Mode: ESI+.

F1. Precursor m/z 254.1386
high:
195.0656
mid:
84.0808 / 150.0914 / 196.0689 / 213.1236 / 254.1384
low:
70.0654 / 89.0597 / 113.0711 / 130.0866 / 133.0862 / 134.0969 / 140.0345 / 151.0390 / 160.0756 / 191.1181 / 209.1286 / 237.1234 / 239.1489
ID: Likely formula C13H20NO4 ([M]+, ion C13H20NO4+). Estimated probability 0.96. RT = 54 s.
Peak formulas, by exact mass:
254.1384 = C13H20NO4+ precursor
195.0656 = C10H11O4+
160.0756 = C10H10NO+
151.0390 = C8H7O3+
150.0914 = C9H12NO+
140.0345 = C6H6NO3+
134.0969 = C9H12N+
133.0862 = C6H13O3+
130.0866 = C6H12NO2+
89.0597 = C4H9O2+
84.0808 = C5H10N+
70.0654 = C4H8N+
Structure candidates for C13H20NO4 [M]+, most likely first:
2-(4-hydroxy-3-methoxybenzoyl)oxyethyl-trimethylazanium, COc1cc(C(=O)OCC[N+](C)(C)C)ccc1O (in silico) (20%)
something else (80%)

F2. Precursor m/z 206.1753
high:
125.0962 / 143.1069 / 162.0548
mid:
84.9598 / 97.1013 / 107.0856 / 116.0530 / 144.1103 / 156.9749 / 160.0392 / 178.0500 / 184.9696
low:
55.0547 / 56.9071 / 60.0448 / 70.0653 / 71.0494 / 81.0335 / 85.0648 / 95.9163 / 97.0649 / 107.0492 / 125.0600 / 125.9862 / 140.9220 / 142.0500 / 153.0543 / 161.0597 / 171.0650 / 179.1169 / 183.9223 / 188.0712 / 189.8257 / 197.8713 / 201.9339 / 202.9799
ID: Likely formula C10H20O3 ([M+NH4]+, ion C10H24NO3+). Estimated probability 0.93. RT = 54 s.
Peak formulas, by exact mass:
143.1069 = C8H15O2+
125.0962 = C8H13O+
107.0856 = C8H11+
97.1013 = C7H13+
97.0649 = C6H9O+
85.0648 = C5H9O+
81.0335 = C5H5O+
71.0494 = C4H7O+
55.0547 = C4H7+

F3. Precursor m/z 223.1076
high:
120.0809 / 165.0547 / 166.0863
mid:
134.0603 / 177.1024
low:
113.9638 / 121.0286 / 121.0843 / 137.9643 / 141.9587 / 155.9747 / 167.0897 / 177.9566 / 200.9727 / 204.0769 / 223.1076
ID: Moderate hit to Glycyl-L-phenylalanine, NCC(=O)NC(Cc1ccccc1)C(=O)O; C11H14N2O3 as [M+H]+. The formula is firmer than the structure. (Organic acids and derivatives > Carboxylic acids and derivatives). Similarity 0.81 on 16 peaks. RT = 53 s.
Peak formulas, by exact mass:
223.1076 = C11H15N2O3+ precursor
177.1024 = C10H13N2O+
166.0863 = C9H12NO2+
165.0547 = C9H9O3+
134.0603 = C8H8NO+
120.0809 = C8H10N+

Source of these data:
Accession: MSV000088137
